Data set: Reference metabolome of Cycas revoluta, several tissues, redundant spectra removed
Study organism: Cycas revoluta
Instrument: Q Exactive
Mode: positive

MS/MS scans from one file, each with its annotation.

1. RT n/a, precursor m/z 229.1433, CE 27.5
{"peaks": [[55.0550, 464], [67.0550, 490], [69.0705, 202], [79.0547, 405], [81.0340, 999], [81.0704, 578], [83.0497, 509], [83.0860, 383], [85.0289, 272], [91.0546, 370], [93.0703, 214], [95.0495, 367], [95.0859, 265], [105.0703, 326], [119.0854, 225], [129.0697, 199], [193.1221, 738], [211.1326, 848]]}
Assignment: C12H21O4+; most likely C12H20O4 as [M+H]+. No structure assigned.
Fragment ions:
211.1326 C12H19O3+ (loss of H2O)
193.1221 C12H17O2+ (loss of 2 H2O)
129.0697 C10H9+
119.0854 C9H11+
105.0703 C8H9+
95.0859 C7H11+
95.0495 C6H7O+
93.0703 C7H9+
91.0546 C7H7+
85.0289 C4H5O2+
83.0860 C6H11+
83.0497 C5H7O+
81.0704 C6H9+
81.0340 C5H5O+
79.0547 C6H7+
69.0705 C5H9+
67.0550 C5H7+
55.0550 C4H7+
Structure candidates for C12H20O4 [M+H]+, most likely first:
9,12-Dioxo-dodecanoic acid, O=CCCC(=O)CCCCCCCC(=O)O, p=0.18
7-(3-hydroxy-6-oxabicyclo[3.1.0]hexan-2-yl)heptanoic acid, O=C(O)CCCCCCC1C(O)CC2OC21, p=0.04
other, p=0.78

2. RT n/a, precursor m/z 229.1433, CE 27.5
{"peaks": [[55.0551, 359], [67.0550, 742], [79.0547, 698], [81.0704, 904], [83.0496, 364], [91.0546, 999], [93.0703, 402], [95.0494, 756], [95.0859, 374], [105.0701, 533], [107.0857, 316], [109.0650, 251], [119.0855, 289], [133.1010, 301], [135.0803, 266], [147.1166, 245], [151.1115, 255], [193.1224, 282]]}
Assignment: C12H21O4+; most likely C12H20O4 as [M+H]+. No structure assigned.
Fragment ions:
193.1224 C12H17O2+ (loss of 2 H2O)
151.1115 C10H15O+ (loss of C2H6O3)
147.1166 C11H15+ (loss of CH6O4)
135.0803 C9H11O+ (loss of C3H10O3)
133.1010 C10H13+ (loss of C2H8O4)
119.0855 C9H11+
109.0650 C7H9O+
107.0857 C8H11+
105.0701 C8H9+
95.0859 C7H11+
95.0494 C6H7O+
93.0703 C7H9+
91.0546 C7H7+
83.0496 C5H7O+
81.0704 C6H9+
79.0547 C6H7+
67.0550 C5H7+
55.0551 C4H7+

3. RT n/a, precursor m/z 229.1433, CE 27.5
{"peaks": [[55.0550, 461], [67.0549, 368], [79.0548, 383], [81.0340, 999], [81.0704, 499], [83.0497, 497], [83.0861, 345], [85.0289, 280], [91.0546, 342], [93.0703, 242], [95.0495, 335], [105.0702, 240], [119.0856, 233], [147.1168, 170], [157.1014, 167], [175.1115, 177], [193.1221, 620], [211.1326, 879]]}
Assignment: C12H21O4+; most likely C12H20O4 as [M+H]+. No structure assigned.
Fragment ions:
211.1326 C12H19O3+ (loss of H2O)
193.1221 C12H17O2+ (loss of 2 H2O)
175.1115 C12H15O+ (loss of 3 H2O)
157.1014 C12H13+ (loss of H8O4)
147.1168 C11H15+ (loss of CH6O4)
119.0856 C9H11+
105.0702 C8H9+
95.0495 C6H7O+
93.0703 C7H9+
91.0546 C7H7+
85.0289 C4H5O2+
83.0861 C6H11+
83.0497 C5H7O+
81.0704 C6H9+
81.0340 C5H5O+
79.0548 C6H7+
67.0549 C5H7+
55.0550 C4H7+
Structure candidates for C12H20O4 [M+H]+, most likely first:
9,12-Dioxo-dodecanoic acid, O=CCCC(=O)CCCCCCCC(=O)O, p=0.18
7-(3-hydroxy-6-oxabicyclo[3.1.0]hexan-2-yl)heptanoic acid, O=C(O)CCCCCCC1C(O)CC2OC21, p=0.04
other, p=0.78

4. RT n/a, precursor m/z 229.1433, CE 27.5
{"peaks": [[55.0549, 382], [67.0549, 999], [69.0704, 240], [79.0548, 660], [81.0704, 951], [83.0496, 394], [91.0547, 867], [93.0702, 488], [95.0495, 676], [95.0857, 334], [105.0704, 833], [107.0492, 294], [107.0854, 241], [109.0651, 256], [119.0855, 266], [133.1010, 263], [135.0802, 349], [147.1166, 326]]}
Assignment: C12H21O4+; most likely C12H20O4 as [M+H]+. No structure assigned.
Fragment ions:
147.1166 C11H15+ (loss of CH6O4)
135.0802 C9H11O+ (loss of C3H10O3)
133.1010 C10H13+ (loss of C2H8O4)
119.0855 C9H11+
109.0651 C7H9O+
107.0854 C8H11+
107.0492 C7H7O+
105.0704 C8H9+
95.0857 C7H11+
95.0495 C6H7O+
93.0702 C7H9+
91.0547 C7H7+
83.0496 C5H7O+
81.0704 C6H9+
79.0548 C6H7+
69.0704 C5H9+
67.0549 C5H7+
55.0549 C4H7+

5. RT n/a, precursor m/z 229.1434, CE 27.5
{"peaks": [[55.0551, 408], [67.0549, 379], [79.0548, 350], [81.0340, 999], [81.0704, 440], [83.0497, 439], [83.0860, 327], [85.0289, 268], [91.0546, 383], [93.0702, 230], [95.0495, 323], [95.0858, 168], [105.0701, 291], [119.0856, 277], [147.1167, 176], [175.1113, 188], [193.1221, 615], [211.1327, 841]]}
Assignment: C12H21O4+; most likely C12H20O4 as [M+H]+. No structure assigned.
Fragment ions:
211.1327 C12H19O3+ (loss of H2O)
193.1221 C12H17O2+ (loss of 2 H2O)
175.1113 C12H15O+ (loss of 3 H2O)
147.1167 C11H15+ (loss of CH6O4)
119.0856 C9H11+
105.0701 C8H9+
95.0858 C7H11+
95.0495 C6H7O+
93.0702 C7H9+
91.0546 C7H7+
85.0289 C4H5O2+
83.0860 C6H11+
83.0497 C5H7O+
81.0704 C6H9+
81.0340 C5H5O+
79.0548 C6H7+
67.0549 C5H7+
55.0551 C4H7+
Structure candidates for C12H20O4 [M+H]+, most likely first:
9,12-Dioxo-dodecanoic acid, O=CCCC(=O)CCCCCCCC(=O)O, p=0.18
7-(3-hydroxy-6-oxabicyclo[3.1.0]hexan-2-yl)heptanoic acid, O=C(O)CCCCCCC1C(O)CC2OC21, p=0.04
other, p=0.78

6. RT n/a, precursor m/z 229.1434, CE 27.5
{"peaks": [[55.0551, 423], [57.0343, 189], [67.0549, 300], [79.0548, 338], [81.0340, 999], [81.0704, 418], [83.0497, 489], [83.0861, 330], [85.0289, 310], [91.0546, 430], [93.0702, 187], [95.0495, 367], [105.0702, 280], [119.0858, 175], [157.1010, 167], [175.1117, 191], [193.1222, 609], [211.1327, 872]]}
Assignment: C12H21O4+; most likely C12H20O4 as [M+H]+. No structure assigned.
Fragment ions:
211.1327 C12H19O3+ (loss of H2O)
193.1222 C12H17O2+ (loss of 2 H2O)
175.1117 C12H15O+ (loss of 3 H2O)
157.1010 C12H13+ (loss of H8O4)
119.0858 C9H11+
105.0702 C8H9+
95.0495 C6H7O+
93.0702 C7H9+
91.0546 C7H7+
85.0289 C4H5O2+
83.0861 C6H11+
83.0497 C5H7O+
81.0704 C6H9+
81.0340 C5H5O+
79.0548 C6H7+
67.0549 C5H7+
57.0343 C3H5O+
55.0551 C4H7+
Structure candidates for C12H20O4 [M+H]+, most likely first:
9,12-Dioxo-dodecanoic acid, O=CCCC(=O)CCCCCCCC(=O)O, p=0.18
7-(3-hydroxy-6-oxabicyclo[3.1.0]hexan-2-yl)heptanoic acid, O=C(O)CCCCCCC1C(O)CC2OC21, p=0.04
other, p=0.78

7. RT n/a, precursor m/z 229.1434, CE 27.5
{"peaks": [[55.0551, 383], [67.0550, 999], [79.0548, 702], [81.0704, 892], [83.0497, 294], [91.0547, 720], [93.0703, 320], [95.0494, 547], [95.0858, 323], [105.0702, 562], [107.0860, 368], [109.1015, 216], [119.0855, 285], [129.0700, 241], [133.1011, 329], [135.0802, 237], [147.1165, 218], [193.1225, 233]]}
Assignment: C12H21O4+; most likely C12H20O4 as [M+H]+. No structure assigned.
Fragment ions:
193.1225 C12H17O2+ (loss of 2 H2O)
147.1165 C11H15+ (loss of CH6O4)
135.0802 C9H11O+ (loss of C3H10O3)
133.1011 C10H13+ (loss of C2H8O4)
129.0700 C10H9+
119.0855 C9H11+
109.1015 C8H13+
107.0860 C8H11+
105.0702 C8H9+
95.0858 C7H11+
95.0494 C6H7O+
93.0703 C7H9+
91.0547 C7H7+
83.0497 C5H7O+
81.0704 C6H9+
79.0548 C6H7+
67.0550 C5H7+
55.0551 C4H7+

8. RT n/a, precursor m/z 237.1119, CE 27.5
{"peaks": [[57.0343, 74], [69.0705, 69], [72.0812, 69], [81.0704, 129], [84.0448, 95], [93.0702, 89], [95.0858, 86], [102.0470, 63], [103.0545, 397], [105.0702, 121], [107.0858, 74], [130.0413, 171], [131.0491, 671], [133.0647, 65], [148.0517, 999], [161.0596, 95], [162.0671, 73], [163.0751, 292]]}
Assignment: Ion formula C13H17O4+; adduct and structure open.
Fragment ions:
163.0751 C10H11O2+ (loss of C3H6O2)
161.0596 C10H9O2+ (loss of C3H8O2)
148.0517 C9H8O2+•
133.0647 C9H9O+
131.0491 C9H7O+
130.0413 C9H6O+•
107.0858 C8H11+
105.0702 C8H9+
103.0545 C8H7+
95.0858 C7H11+
93.0702 C7H9+
81.0704 C6H9+
69.0705 C5H9+
57.0343 C3H5O+

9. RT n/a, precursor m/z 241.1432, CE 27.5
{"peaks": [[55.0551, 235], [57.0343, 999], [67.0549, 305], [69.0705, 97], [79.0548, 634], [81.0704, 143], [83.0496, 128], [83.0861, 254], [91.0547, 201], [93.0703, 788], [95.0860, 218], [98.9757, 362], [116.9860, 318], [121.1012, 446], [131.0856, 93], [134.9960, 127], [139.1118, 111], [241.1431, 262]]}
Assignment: Ion formula C13H21O4+; adduct and structure open.
Fragment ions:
241.1431 C13H21O4+ precursor
139.1118 C9H15O+
131.0856 C10H11+
121.1012 C9H13+
95.0860 C7H11+
93.0703 C7H9+
91.0547 C7H7+
83.0861 C6H11+
83.0496 C5H7O+
81.0704 C6H9+
79.0548 C6H7+
69.0705 C5H9+
67.0549 C5H7+
57.0343 C3H5O+
55.0551 C4H7+

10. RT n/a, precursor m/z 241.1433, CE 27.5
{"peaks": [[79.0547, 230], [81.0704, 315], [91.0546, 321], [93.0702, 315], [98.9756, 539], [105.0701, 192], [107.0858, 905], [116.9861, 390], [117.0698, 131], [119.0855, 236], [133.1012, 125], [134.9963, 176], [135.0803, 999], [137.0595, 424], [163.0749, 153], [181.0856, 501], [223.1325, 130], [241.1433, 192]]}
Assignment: C13H21O4+; most likely C13H20O4 as [M+H]+. No structure assigned.
Fragment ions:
241.1433 C13H21O4+ precursor
223.1325 C13H19O3+ (loss of H2O)
181.0856 C10H13O3+ (loss of C3H8O)
163.0749 C10H11O2+ (loss of C3H10O2)
137.0595 C8H9O2+
135.0803 C9H11O+
133.1012 C10H13+
119.0855 C9H11+
117.0698 C9H9+
107.0858 C8H11+
105.0701 C8H9+
93.0702 C7H9+
91.0546 C7H7+
81.0704 C6H9+
79.0547 C6H7+

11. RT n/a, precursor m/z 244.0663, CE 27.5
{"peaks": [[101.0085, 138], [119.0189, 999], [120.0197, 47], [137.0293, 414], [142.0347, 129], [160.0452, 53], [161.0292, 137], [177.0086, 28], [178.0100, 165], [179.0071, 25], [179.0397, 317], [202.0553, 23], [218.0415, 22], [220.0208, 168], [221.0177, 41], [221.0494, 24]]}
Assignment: No confident match or formula.

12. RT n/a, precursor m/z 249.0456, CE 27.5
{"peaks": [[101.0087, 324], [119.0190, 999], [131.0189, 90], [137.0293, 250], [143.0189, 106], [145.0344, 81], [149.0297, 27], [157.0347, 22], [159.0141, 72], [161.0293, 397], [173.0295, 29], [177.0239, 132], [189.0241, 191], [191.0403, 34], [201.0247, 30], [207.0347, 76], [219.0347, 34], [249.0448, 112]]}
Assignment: No confident match or formula.

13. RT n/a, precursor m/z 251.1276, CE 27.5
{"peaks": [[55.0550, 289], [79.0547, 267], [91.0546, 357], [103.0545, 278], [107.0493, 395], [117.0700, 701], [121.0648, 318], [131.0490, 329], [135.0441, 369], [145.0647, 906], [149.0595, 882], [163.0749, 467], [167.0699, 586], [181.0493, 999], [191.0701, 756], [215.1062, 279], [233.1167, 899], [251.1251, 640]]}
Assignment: Unassigned.

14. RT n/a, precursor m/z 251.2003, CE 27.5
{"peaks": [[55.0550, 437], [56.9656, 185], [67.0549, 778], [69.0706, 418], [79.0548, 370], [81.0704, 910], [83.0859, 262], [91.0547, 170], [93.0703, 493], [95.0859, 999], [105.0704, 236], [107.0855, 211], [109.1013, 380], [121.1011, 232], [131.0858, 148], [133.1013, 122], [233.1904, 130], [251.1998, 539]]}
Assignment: Ion formula C16H27O2+; adduct and structure open.
Fragment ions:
251.1998 C16H27O2+ precursor
233.1904 C16H25O+ (loss of H2O)
133.1013 C10H13+
131.0858 C10H11+
121.1011 C9H13+
109.1013 C8H13+
107.0855 C8H11+
105.0704 C8H9+
95.0859 C7H11+
93.0703 C7H9+
91.0547 C7H7+
83.0859 C6H11+
81.0704 C6H9+
79.0548 C6H7+
69.0706 C5H9+
67.0549 C5H7+
55.0550 C4H7+

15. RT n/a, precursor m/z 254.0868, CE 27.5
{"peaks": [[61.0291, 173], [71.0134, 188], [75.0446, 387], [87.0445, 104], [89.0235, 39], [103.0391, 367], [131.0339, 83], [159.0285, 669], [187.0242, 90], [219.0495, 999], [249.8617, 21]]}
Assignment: C8H16NO8+; most likely C8H12O8 as [M+NH4]+. No structure assigned.
Fragment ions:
219.0495 C8H11O7+ (loss of H2O + NH3)
187.0242 C7H7O6+ (loss of CH9NO2)
159.0285 C6H7O5+ (loss of C2H9NO3)
131.0339 C5H7O4+
103.0391 C4H7O3+
87.0445 C4H7O2+
75.0446 C3H7O2+
71.0134 C3H3O2+
61.0291 C2H5O2+
Structure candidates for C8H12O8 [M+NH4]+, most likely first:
COC(=O)C(O)C(O)(C(=O)OC)C(=O)OC (in silico), p=0.13
COC(=O)C(O)C(O)(CC(=O)O)C(=O)OC, p=0.09
other, p=0.78

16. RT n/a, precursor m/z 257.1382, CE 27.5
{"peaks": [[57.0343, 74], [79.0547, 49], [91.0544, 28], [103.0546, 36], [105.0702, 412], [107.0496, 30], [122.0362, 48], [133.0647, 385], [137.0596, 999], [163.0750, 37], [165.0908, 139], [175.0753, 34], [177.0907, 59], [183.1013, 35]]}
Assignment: C13H21O5+; most likely C13H20O5 as [M+H]+. No structure assigned.
Fragment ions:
177.0907 C11H13O2+ (loss of C2H8O3)
165.0908 C10H13O2+ (loss of C3H8O3)
137.0596 C8H9O2+
133.0647 C9H9O+
105.0702 C8H9+
79.0547 C6H7+
57.0343 C3H5O+
Structure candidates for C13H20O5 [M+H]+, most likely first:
2-[4-(3-Hydroxypropyl)-2-methoxyphenoxy]-1,3-propanediol, COc1cc(CCCO)ccc1OC(CO)CO, p=0.50
other, p=0.50

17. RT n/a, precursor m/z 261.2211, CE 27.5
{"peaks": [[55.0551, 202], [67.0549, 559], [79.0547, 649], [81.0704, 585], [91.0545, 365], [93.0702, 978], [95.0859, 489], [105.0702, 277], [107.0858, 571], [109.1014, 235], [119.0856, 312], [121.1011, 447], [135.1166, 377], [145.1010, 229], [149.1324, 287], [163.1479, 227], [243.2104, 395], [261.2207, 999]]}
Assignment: Ion formula C18H29O+; adduct and structure open.
Fragment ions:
261.2207 C18H29O+ precursor
243.2104 C18H27+ (loss of H2O)
163.1479 C12H19+ (loss of C6H10O)
149.1324 C11H17+
145.1010 C11H13+
135.1166 C10H15+
121.1011 C9H13+
119.0856 C9H11+
109.1014 C8H13+
107.0858 C8H11+
105.0702 C8H9+
95.0859 C7H11+
93.0702 C7H9+
91.0545 C7H7+
81.0704 C6H9+
79.0547 C6H7+
67.0549 C5H7+
55.0551 C4H7+

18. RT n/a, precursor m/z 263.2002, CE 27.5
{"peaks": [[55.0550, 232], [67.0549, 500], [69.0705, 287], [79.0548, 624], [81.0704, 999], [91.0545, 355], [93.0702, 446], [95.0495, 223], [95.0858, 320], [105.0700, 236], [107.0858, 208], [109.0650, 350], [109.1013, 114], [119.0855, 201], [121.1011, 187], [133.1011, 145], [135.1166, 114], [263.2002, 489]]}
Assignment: Ion formula C17H27O2+; adduct and structure open.
Fragment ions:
263.2002 C17H27O2+ precursor
135.1166 C10H15+
133.1011 C10H13+
121.1011 C9H13+
119.0855 C9H11+
109.1013 C8H13+
109.0650 C7H9O+
107.0858 C8H11+
105.0700 C8H9+
95.0858 C7H11+
95.0495 C6H7O+
93.0702 C7H9+
91.0545 C7H7+
81.0704 C6H9+
79.0548 C6H7+
69.0705 C5H9+
67.0549 C5H7+
55.0550 C4H7+

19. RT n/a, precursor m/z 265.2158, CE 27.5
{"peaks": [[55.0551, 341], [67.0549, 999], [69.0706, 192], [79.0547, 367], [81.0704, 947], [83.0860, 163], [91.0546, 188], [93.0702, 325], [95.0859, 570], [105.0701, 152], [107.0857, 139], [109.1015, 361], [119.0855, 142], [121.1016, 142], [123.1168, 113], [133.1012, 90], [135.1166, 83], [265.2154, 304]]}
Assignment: Ion formula C17H29O2+; adduct and structure open. Likely class: Fatty Acyls.
Fragment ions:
265.2154 C17H29O2+ precursor
135.1166 C10H15+
133.1012 C10H13+
123.1168 C9H15+
121.1016 C9H13+
119.0855 C9H11+
109.1015 C8H13+
107.0857 C8H11+
105.0701 C8H9+
95.0859 C7H11+
93.0702 C7H9+
91.0546 C7H7+
83.0860 C6H11+
81.0704 C6H9+
79.0547 C6H7+
69.0706 C5H9+
67.0549 C5H7+
55.0551 C4H7+

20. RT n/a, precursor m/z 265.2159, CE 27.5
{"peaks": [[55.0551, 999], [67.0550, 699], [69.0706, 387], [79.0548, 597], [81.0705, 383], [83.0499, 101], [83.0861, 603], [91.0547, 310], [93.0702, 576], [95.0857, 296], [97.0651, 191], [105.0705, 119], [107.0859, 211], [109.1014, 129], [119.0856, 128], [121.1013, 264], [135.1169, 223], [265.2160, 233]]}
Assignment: Ion formula C17H29O2+; adduct and structure open. Likely class: Fatty Acyls.
Fragment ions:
265.2160 C17H29O2+ precursor
135.1169 C10H15+
121.1013 C9H13+
119.0856 C9H11+
109.1014 C8H13+
107.0859 C8H11+
105.0705 C8H9+
97.0651 C6H9O+
95.0857 C7H11+
93.0702 C7H9+
91.0547 C7H7+
83.0861 C6H11+
83.0499 C5H7O+
81.0705 C6H9+
79.0548 C6H7+
69.0706 C5H9+
67.0550 C5H7+
55.0551 C4H7+

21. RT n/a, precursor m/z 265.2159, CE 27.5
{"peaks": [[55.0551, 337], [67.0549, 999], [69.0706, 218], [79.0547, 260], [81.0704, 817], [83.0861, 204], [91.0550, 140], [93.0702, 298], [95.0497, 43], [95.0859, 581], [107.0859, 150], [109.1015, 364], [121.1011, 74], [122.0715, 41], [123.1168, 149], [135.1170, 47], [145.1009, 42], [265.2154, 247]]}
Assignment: Ion formula C17H29O2+; adduct and structure open. Likely class: Fatty Acyls.
Fragment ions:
265.2154 C17H29O2+ precursor
145.1009 C11H13+
135.1170 C10H15+
123.1168 C9H15+
121.1011 C9H13+
109.1015 C8H13+
107.0859 C8H11+
95.0859 C7H11+
95.0497 C6H7O+
93.0702 C7H9+
91.0550 C7H7+
83.0861 C6H11+
81.0704 C6H9+
79.0547 C6H7+
69.0706 C5H9+
67.0549 C5H7+
55.0551 C4H7+

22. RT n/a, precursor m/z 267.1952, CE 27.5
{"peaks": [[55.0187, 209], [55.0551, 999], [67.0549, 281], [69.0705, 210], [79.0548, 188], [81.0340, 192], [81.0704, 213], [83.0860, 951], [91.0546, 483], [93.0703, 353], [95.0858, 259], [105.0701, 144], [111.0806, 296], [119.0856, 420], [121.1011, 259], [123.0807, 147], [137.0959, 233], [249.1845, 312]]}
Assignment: Ion formula C16H27O3+; adduct and structure open.
Fragment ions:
249.1845 C16H25O2+ (loss of H2O)
137.0959 C9H13O+
123.0807 C8H11O+
121.1011 C9H13+
119.0856 C9H11+
111.0806 C7H11O+
105.0701 C8H9+
95.0858 C7H11+
93.0703 C7H9+
91.0546 C7H7+
83.0860 C6H11+
81.0704 C6H9+
81.0340 C5H5O+
79.0548 C6H7+
69.0705 C5H9+
67.0549 C5H7+
55.0551 C4H7+
55.0187 C3H3O+

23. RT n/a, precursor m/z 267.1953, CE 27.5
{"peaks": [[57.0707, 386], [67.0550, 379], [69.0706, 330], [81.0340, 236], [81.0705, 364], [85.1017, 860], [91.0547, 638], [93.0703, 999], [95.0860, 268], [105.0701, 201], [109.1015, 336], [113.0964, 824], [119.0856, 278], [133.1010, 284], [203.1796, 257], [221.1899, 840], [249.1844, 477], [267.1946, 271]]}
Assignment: Ion formula C16H27O3+; adduct and structure open.
Fragment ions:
267.1946 C16H27O3+ precursor
249.1844 C16H25O2+ (loss of H2O)
221.1899 C15H25O+ (loss of CH2O2)
203.1796 C15H23+ (loss of CH2O2 + H2O)
133.1010 C10H13+
119.0856 C9H11+
113.0964 C7H13O+
109.1015 C8H13+
105.0701 C8H9+
95.0860 C7H11+
93.0703 C7H9+
91.0547 C7H7+
85.1017 C6H13+
81.0705 C6H9+
81.0340 C5H5O+
69.0706 C5H9+
67.0550 C5H7+
57.0707 C4H9+

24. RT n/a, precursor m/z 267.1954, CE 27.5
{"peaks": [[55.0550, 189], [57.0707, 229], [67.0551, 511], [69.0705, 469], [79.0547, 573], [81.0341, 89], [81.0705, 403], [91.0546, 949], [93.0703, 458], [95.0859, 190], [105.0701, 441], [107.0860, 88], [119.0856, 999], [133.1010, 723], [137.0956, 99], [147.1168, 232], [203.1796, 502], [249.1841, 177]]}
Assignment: Ion formula C16H27O3+; adduct and structure open.
Fragment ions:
249.1841 C16H25O2+ (loss of H2O)
203.1796 C15H23+ (loss of CH2O2 + H2O)
147.1168 C11H15+
137.0956 C9H13O+
133.1010 C10H13+
119.0856 C9H11+
107.0860 C8H11+
105.0701 C8H9+
95.0859 C7H11+
93.0703 C7H9+
91.0546 C7H7+
81.0705 C6H9+
81.0341 C5H5O+
79.0547 C6H7+
69.0705 C5H9+
67.0551 C5H7+
57.0707 C4H9+
55.0550 C4H7+

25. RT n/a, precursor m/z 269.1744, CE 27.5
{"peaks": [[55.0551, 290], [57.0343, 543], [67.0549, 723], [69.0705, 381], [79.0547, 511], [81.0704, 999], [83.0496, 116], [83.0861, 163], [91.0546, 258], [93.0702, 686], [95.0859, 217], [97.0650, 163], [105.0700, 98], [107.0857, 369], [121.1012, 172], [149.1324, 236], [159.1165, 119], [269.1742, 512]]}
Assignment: Ion formula C15H25O4+; adduct and structure open.
Fragment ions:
269.1742 C15H25O4+ precursor
159.1165 C12H15+
149.1324 C11H17+
121.1012 C9H13+
107.0857 C8H11+
105.0700 C8H9+
97.0650 C6H9O+
95.0859 C7H11+
93.0702 C7H9+
91.0546 C7H7+
83.0861 C6H11+
83.0496 C5H7O+
81.0704 C6H9+
79.0547 C6H7+
69.0705 C5H9+
67.0549 C5H7+
57.0343 C3H5O+
55.0551 C4H7+

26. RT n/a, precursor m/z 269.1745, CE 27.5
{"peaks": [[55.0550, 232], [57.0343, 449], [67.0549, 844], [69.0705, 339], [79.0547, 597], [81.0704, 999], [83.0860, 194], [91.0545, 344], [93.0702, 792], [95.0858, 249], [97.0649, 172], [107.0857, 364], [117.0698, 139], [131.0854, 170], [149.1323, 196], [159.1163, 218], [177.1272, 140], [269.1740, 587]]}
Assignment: Ion formula C15H25O4+; adduct and structure open.
Fragment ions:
269.1740 C15H25O4+ precursor
177.1272 C12H17O+ (loss of C3H8O3)
159.1163 C12H15+
149.1323 C11H17+
131.0854 C10H11+
117.0698 C9H9+
107.0857 C8H11+
97.0649 C6H9O+
95.0858 C7H11+
93.0702 C7H9+
91.0545 C7H7+
83.0860 C6H11+
81.0704 C6H9+
79.0547 C6H7+
69.0705 C5H9+
67.0549 C5H7+
57.0343 C3H5O+
55.0550 C4H7+

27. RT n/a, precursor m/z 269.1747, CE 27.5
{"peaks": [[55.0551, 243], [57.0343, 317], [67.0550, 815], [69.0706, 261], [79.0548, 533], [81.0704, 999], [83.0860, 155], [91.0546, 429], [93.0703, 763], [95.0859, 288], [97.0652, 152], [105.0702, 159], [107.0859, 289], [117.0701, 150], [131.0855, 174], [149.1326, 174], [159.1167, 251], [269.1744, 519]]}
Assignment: Ion formula C15H25O4+; adduct and structure open.
Fragment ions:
269.1744 C15H25O4+ precursor
159.1167 C12H15+
149.1326 C11H17+
131.0855 C10H11+
117.0701 C9H9+
107.0859 C8H11+
105.0702 C8H9+
97.0652 C6H9O+
95.0859 C7H11+
93.0703 C7H9+
91.0546 C7H7+
83.0860 C6H11+
81.0704 C6H9+
79.0548 C6H7+
69.0706 C5H9+
67.0550 C5H7+
57.0343 C3H5O+
55.0551 C4H7+

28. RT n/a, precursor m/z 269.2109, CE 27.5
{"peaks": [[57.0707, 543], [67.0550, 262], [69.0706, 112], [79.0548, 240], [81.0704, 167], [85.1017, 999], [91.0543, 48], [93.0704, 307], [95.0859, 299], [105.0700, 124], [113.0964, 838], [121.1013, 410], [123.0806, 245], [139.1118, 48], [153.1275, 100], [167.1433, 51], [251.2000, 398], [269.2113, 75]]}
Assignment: Ion formula C16H29O3+; adduct and structure open.
Fragment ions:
269.2113 C16H29O3+ precursor
251.2000 C16H27O2+ (loss of H2O)
167.1433 C11H19O+
153.1275 C10H17O+
139.1118 C9H15O+
123.0806 C8H11O+
121.1013 C9H13+
113.0964 C7H13O+
105.0700 C8H9+
95.0859 C7H11+
93.0704 C7H9+
91.0543 C7H7+
85.1017 C6H13+
81.0704 C6H9+
79.0548 C6H7+
69.0706 C5H9+
67.0550 C5H7+
57.0707 C4H9+

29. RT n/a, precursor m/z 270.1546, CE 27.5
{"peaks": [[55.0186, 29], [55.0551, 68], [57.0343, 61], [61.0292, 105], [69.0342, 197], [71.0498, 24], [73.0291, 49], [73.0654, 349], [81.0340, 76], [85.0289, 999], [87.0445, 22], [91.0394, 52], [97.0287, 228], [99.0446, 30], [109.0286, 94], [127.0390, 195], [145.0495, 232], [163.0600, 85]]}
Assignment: C10H24NO7+; most likely C10H20O7 as [M+NH4]+. No structure assigned.
Fragment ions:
145.0495 C6H9O4+
127.0390 C6H7O3+
109.0286 C6H5O2+
97.0287 C5H5O2+
91.0394 C3H7O3+
85.0289 C4H5O2+
81.0340 C5H5O+
73.0654 C4H9O+
73.0291 C3H5O2+
69.0342 C4H5O+
61.0292 C2H5O2+
57.0343 C3H5O+
55.0551 C4H7+
Structure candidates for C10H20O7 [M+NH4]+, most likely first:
2,3-Butanediol glucoside, CC(O)C(C)OC1OC(CO)C(O)C(O)C1O, p=0.08
2-(3-hydroxybutoxy)-6-(hydroxymethyl)oxane-3,4,5-triol, CC(O)CCOC1OC(CO)C(O)C(O)C1O, p=0.05
other, p=0.87
